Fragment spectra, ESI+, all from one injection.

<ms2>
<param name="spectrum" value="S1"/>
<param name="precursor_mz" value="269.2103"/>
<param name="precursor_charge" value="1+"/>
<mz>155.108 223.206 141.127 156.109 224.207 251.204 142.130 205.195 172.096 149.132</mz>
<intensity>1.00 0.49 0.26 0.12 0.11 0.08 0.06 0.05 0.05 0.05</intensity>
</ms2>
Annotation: Composition C16H29O3+; not identified further. Confidence 0.95. It comes off at 4.8 min.
Assigned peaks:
  223.206 = C15H27O+
  205.195 = C15H25+
  155.108 = C9H15O2+
  149.132 = C11H17+
  141.127 = C9H17O+

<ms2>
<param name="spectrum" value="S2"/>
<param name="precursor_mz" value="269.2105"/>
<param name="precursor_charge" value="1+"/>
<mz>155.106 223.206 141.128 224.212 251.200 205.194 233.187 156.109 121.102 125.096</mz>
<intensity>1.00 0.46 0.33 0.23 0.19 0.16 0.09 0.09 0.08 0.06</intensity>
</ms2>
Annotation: Composition C16H29O3+; not identified further. Confidence 0.95. It comes off at 5.0 min.
Assigned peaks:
  251.200 = C16H27O2+
  223.206 = C15H27O+
  205.194 = C15H25+
  155.106 = C9H15O2+
  125.096 = C8H13O+
  121.102 = C9H13+

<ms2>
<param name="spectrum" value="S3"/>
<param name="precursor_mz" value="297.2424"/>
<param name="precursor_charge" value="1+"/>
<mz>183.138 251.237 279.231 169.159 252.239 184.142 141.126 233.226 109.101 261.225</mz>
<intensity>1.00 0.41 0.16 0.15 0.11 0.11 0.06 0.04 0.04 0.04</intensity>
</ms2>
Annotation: Composition C18H33O3+; not identified further. Confidence 0.99. It comes off at 6.4 min.
Assigned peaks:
  279.231 = C18H31O2+
  251.237 = C17H31O+
  183.138 = C11H19O2+
  169.159 = C11H21O+

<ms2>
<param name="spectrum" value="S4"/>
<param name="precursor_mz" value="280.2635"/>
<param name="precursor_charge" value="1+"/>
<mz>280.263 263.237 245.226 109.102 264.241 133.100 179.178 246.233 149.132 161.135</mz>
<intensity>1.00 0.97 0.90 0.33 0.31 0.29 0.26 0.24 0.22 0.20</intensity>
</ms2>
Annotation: Composition C18H34NO+; not identified further. Confidence 1.00. It comes off at 7.1 min.
Assigned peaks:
  280.263 = C18H34NO+ (precursor)
  263.237 = C18H31O+
  246.233 = C18H30+•
  245.226 = C18H29+
  179.178 = C13H23+
  149.132 = C11H17+
  133.100 = C10H13+
  109.102 = C8H13+

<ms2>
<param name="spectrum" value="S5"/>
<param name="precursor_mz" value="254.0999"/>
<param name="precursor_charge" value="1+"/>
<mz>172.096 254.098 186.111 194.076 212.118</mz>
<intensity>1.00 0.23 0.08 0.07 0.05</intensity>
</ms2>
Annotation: Likely formula C10H17NO5 ([M+Na]+, ion C10H17NNaO5+). Likely class: Carboxylic acids and derivatives. Confidence 0.90. It comes off at 9.1 min.
Assigned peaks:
  254.098 = C10H17NNaO5+ (precursor)
  172.096 = C8H14NO3+
Candidates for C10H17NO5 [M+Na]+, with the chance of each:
  2-[acetyl(2-acetyloxyethyl)amino]ethyl acetate, CC(=O)OCCN(CCOC(C)=O)C(C)=O, p=0.42
  (2-acetamido-3-acetyloxybutyl) acetate, CC(=O)NC(COC(C)=O)C(C)OC(C)=O, p=0.04
  CC(=O)OCC(COC(C)=O)N(C)C(C)=O (in silico), p=0.03
  not listed, p=0.51

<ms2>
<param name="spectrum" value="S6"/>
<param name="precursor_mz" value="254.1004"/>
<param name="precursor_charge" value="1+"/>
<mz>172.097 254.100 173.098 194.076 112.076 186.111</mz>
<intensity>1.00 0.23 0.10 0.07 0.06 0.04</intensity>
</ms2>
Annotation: Likely formula C10H17NO5 ([M+Na]+, ion C10H17NNaO5+). Likely class: Carboxylic acids and derivatives. Confidence 0.91. It comes off at 9.9 min.
Assigned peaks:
  254.100 = C10H17NNaO5+ (precursor)
  186.111 = C9H16NO3+
  172.097 = C8H14NO3+
  112.076 = C6H10NO+
Candidates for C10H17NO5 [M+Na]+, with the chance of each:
  2-[acetyl(2-acetyloxyethyl)amino]ethyl acetate, CC(=O)OCCN(CCOC(C)=O)C(C)=O, p=0.42
  (2-acetamido-3-acetyloxybutyl) acetate, CC(=O)NC(COC(C)=O)C(C)OC(C)=O, p=0.04
  CC(=O)OCC(COC(C)=O)N(C)C(C)=O (in silico), p=0.03
  not listed, p=0.51

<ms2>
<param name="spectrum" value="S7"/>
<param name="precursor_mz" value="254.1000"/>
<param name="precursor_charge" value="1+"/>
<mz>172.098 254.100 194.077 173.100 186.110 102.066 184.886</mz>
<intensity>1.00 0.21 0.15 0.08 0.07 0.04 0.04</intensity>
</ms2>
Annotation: Likely formula C10H17NO5 ([M+Na]+, ion C10H17NNaO5+). Likely class: Carboxylic acids and derivatives. Confidence 0.91. It comes off at 9.9 min.
Assigned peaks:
  254.100 = C10H17NNaO5+ (precursor)
  172.098 = C8H14NO3+
Candidates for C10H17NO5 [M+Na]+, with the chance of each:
  2-[acetyl(2-acetyloxyethyl)amino]ethyl acetate, CC(=O)OCCN(CCOC(C)=O)C(C)=O, p=0.42
  (2-acetamido-3-acetyloxybutyl) acetate, CC(=O)NC(COC(C)=O)C(C)OC(C)=O, p=0.04
  CC(=O)OCC(COC(C)=O)N(C)C(C)=O (in silico), p=0.03
  not listed, p=0.51

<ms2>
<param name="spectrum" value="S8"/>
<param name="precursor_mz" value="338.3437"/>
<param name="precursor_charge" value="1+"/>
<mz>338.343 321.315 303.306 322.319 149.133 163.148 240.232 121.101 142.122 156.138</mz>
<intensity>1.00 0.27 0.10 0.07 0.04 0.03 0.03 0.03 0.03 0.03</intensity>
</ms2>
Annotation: Composition C22H44NO+; not identified further. Likely class: Fatty Acyls. Confidence 1.00. It comes off at 10.1 min.
Assigned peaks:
  338.343 = C22H44NO+ (precursor)
  321.315 = C22H41O+
  303.306 = C22H39+
  240.232 = C15H30NO+
  163.148 = C12H19+
  156.138 = C9H18NO+
  149.133 = C11H17+
  142.122 = C8H16NO+
  121.101 = C9H13+

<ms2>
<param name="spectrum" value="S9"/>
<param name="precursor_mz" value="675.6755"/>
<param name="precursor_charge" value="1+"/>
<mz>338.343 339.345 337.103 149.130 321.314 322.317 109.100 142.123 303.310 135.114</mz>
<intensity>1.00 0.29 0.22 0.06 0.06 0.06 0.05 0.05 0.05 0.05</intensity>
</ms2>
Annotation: Composition C44H87N2O2+; not identified further. Likely class: Fatty Acyls. Confidence 0.99. It comes off at 10.1 min.
Assigned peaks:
  338.343 = C22H44NO+
  321.314 = C22H41O+
  142.123 = C8H16NO+

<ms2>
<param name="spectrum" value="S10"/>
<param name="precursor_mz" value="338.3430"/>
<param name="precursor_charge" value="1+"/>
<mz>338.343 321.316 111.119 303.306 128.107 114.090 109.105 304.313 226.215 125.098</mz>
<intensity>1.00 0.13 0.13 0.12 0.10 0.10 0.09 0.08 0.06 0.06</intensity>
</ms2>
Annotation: Lipid FA 22:1 amide (C22H43NO, [M+H]+); chains and positions are not fixed. Confidence 0.93. It comes off at 10.3 min.
Assigned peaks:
  338.343 = C22H44NO+ (precursor)
  321.316 = C22H41O+
  303.306 = C22H39+
  226.215 = C14H28NO+
  128.107 = C7H14NO+
  114.090 = C6H12NO+

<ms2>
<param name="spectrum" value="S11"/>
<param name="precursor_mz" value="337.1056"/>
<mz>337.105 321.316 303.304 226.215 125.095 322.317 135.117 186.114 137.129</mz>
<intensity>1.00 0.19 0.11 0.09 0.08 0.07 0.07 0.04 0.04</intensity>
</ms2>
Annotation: No annotation. It comes off at 10.3 min.

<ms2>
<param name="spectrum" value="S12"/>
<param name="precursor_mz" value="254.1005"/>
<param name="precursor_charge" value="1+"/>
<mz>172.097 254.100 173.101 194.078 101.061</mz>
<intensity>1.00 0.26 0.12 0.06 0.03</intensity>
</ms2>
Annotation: Likely formula C10H17NO5 ([M+Na]+, ion C10H17NNaO5+). Likely class: Carboxylic acids and derivatives. Confidence 0.91. It comes off at 11.0 min.
Assigned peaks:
  254.100 = C10H17NNaO5+ (precursor)
  194.078 = C8H13NNaO3+
  172.097 = C8H14NO3+
Candidates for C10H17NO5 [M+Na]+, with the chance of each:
  2-[acetyl(2-acetyloxyethyl)amino]ethyl acetate, CC(=O)OCCN(CCOC(C)=O)C(C)=O, p=0.42
  (2-acetamido-3-acetyloxybutyl) acetate, CC(=O)NC(COC(C)=O)C(C)OC(C)=O, p=0.04
  CC(=O)OCC(COC(C)=O)N(C)C(C)=O (in silico), p=0.03
  not listed, p=0.51

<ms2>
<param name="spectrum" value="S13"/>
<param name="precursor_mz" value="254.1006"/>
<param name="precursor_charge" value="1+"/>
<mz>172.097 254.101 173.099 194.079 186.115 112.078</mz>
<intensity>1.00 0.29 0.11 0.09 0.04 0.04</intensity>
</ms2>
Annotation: Likely formula C10H17NO5 ([M+Na]+, ion C10H17NNaO5+). Likely class: Carboxylic acids and derivatives. Confidence 0.91. It comes off at 11.5 min.
Assigned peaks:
  254.101 = C10H17NNaO5+ (precursor)
  194.079 = C8H13NNaO3+
  172.097 = C8H14NO3+
Candidates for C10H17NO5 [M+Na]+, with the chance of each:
  2-[acetyl(2-acetyloxyethyl)amino]ethyl acetate, CC(=O)OCCN(CCOC(C)=O)C(C)=O, p=0.42
  (2-acetamido-3-acetyloxybutyl) acetate, CC(=O)NC(COC(C)=O)C(C)OC(C)=O, p=0.04
  CC(=O)OCC(COC(C)=O)N(C)C(C)=O (in silico), p=0.03
  not listed, p=0.51

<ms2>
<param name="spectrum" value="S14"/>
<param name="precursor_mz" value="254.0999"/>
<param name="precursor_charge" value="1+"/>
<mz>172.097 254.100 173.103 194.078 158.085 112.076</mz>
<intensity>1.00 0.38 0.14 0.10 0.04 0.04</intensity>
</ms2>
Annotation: Likely formula C10H17NO5 ([M+Na]+, ion C10H17NNaO5+). Likely class: Carboxylic acids and derivatives. Confidence 0.91. It comes off at 11.5 min.
Assigned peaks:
  254.100 = C10H17NNaO5+ (precursor)
  194.078 = C8H13NNaO3+
  172.097 = C8H14NO3+
Candidates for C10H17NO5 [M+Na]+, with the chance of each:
  2-[acetyl(2-acetyloxyethyl)amino]ethyl acetate, CC(=O)OCCN(CCOC(C)=O)C(C)=O, p=0.42
  (2-acetamido-3-acetyloxybutyl) acetate, CC(=O)NC(COC(C)=O)C(C)OC(C)=O, p=0.04
  CC(=O)OCC(COC(C)=O)N(C)C(C)=O (in silico), p=0.03
  not listed, p=0.51

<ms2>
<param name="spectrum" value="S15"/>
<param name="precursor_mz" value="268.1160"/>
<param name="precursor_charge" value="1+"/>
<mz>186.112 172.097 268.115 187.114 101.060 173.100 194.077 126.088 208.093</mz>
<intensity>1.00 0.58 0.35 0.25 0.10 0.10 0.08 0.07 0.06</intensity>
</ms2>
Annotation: Likely formula C11H19NO5 ([M+Na]+, ion C11H19NNaO5+). Likely class: Carboxylic acids and derivatives. Confidence 0.96. It comes off at 12.0 min.
Assigned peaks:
  268.115 = C11H19NNaO5+ (precursor)
  208.093 = C9H15NNaO3+
  186.112 = C9H16NO3+
  172.097 = C8H14NO3+
  126.088 = C5H13NNaO+
  101.060 = C5H9O2+
Candidates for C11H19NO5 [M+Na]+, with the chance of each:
  CCC(=O)OCCN(CCOC(C)=O)C(C)=O (in silico), p=0.11
  2-[formyl(2-propanoyloxyethyl)amino]ethyl propanoate, CCC(=O)OCCN(C=O)CCOC(=O)CC, p=0.09
  not listed, p=0.80

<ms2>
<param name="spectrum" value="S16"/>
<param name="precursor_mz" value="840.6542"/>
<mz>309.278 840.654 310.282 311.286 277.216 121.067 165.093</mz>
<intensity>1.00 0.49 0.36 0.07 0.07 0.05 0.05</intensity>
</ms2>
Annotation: Unknown. It comes off at 12.2 min.

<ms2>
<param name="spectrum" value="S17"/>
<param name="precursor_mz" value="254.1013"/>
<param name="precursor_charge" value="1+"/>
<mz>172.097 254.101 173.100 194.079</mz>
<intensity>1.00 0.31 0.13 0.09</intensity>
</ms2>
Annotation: Likely formula C10H17NO5 ([M+Na]+, ion C10H17NNaO5+). Likely class: Carboxylic acids and derivatives. Confidence 0.91. It comes off at 12.5 min.
Assigned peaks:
  254.101 = C10H17NNaO5+ (precursor)
  194.079 = C8H13NNaO3+
  172.097 = C8H14NO3+
Candidates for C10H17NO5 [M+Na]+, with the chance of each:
  2-[acetyl(2-acetyloxyethyl)amino]ethyl acetate, CC(=O)OCCN(CCOC(C)=O)C(C)=O, p=0.42
  (2-acetamido-3-acetyloxybutyl) acetate, CC(=O)NC(COC(C)=O)C(C)OC(C)=O, p=0.04
  CC(=O)OCC(COC(C)=O)N(C)C(C)=O (in silico), p=0.03
  not listed, p=0.51

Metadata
Source: Cyanobacteria
Acquired on: maXis
Dataset: Cyanobacteria Plate 32 33 34
